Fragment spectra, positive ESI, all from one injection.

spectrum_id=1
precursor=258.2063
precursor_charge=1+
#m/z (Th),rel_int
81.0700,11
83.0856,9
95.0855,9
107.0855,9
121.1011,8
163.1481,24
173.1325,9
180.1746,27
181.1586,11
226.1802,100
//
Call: Composition C14H28NO3+; not identified further. RT = 9.1 min

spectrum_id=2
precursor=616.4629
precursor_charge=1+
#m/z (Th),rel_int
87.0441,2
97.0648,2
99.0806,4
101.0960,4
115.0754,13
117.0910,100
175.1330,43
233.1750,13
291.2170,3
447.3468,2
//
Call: [M+NH4]+ of C30H62O11: PPG (10), CC(O)COC(C)COC(C)COC(C)COC(C)COC(C)COC(C)COC(C)COC(C)COC(C)CO, or an isomer much like it. RT = 9.2 min.
Candidates for C30H62O11 [M+NH4]+, with the chance of each: PPG (10), CC(O)COC(C)COC(C)COC(C)COC(C)COC(C)COC(C)COC(C)COC(C)COC(C)CO: 0.48; CC(O)COC(C)COC(C)COC(C)COC(C)COCC(C)OCC(C)OCC(C)OCC(C)OCC(C)O: 0.10; other: 0.42

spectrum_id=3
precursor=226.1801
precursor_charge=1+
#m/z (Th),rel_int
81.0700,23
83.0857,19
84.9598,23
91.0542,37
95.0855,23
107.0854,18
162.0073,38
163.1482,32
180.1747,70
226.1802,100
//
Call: Composition C13H24NO2+; not identified further. RT = 9.2 min.
Candidates, with the chance of each: 13-amino-13-oxotridecanoic acid, NC(=O)CCCCCCCCCCCC(=O)O as [M+H-H2O]+ (in silico): 0.07; 12-cyanododecanoic acid, N#CCCCCCCCCCCCC(=O)O as [M+H]+: 0.04; other: 0.89

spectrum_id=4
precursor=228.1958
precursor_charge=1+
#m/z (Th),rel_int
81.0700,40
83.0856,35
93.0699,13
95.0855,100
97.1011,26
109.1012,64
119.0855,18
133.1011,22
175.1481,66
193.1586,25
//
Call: Fragments: 175.1481 C13H19+, 109.1012 C8H13+, 95.0855 C7H11+. Composition C13H26NO2+; not identified further. RT = 9.4 min

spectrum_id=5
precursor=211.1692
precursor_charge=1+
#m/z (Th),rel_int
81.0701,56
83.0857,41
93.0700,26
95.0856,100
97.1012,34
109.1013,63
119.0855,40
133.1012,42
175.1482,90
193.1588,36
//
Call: Assigned ions: 175.1482 C13H19+, 95.0856 C7H11+. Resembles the [M+H-H2O]+ spectrum of 3-hydroxylauric acid (CCCCCCCCCC(O)CC(=O)O, m/z 199.1693); the precursor differs by +C. (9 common, 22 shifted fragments) Ion formula C13H23O2+. The link is tentative. RT = 9.4 min

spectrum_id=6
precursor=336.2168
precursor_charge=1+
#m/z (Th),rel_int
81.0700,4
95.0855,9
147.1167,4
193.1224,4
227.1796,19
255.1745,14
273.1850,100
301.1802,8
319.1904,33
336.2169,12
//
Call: Fragments: 319.1904 C19H27O4+, 301.1802 C19H25O3+, 273.1850 C18H25O2+, 255.1745 C18H23O+, 227.1796 C17H23+, 95.0855 C7H11+. C19H30NO4+; most likely C19H26O4 as [M+NH4]+. No structure assigned. RT = 9.5 min

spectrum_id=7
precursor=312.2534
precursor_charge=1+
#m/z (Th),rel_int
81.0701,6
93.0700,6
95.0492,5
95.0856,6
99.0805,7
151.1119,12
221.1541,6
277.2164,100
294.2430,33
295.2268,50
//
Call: Fragments: 295.2268 C18H31O3+, 294.2430 C18H32NO2+, 277.2164 C18H29O2+, 151.1119 C10H15O+, 99.0805 C6H11O+, 95.0856 C7H11+. Composition C18H34NO3+; not identified further. RT = 9.5 min

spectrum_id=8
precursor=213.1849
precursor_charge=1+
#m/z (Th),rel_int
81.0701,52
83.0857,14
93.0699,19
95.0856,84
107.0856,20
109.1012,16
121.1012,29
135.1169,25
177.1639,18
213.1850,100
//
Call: Composition C13H25O2+; not identified further. RT = 9.6 min

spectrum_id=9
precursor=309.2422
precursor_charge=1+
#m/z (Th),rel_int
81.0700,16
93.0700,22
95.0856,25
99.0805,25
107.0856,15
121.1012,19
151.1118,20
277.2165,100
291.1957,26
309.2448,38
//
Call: Composition C19H33O3+; not identified further. RT = 9.6 min

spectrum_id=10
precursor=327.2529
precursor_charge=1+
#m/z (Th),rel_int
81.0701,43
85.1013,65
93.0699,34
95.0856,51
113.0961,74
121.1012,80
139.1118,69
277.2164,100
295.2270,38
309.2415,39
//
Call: Peaks explained: 277.2164 C18H29O2+, 139.1118 C9H15O+, 121.1012 C9H13+, 113.0961 C7H13O+. C19H35O4+; most likely C19H34O4 as [M+H]+. No structure assigned. RT = 9.6 min

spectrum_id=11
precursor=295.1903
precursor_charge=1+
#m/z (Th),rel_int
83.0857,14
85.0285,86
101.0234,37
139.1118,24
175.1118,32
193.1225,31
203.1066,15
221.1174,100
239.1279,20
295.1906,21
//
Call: C17H27O4+; most likely C17H26O4 as [M+H]+. No structure assigned. RT = 9.6 min

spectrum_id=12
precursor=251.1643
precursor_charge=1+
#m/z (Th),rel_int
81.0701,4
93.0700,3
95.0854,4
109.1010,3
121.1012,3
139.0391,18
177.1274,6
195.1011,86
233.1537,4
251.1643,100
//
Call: Composition C15H23O3+; not identified further. Likely class: Benzene and substituted derivatives. RT = 9.8 min

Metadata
Source given for the study: environmental samples
MS platform: Q Exactive
Study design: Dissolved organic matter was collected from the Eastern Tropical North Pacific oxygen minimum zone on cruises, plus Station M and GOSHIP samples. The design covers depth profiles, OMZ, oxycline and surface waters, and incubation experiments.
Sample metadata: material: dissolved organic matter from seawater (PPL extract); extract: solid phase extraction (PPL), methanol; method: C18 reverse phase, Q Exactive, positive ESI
Title: Lab ETNP 2017 and 2018
Tags: DOM, marine metabolomes
MassIVE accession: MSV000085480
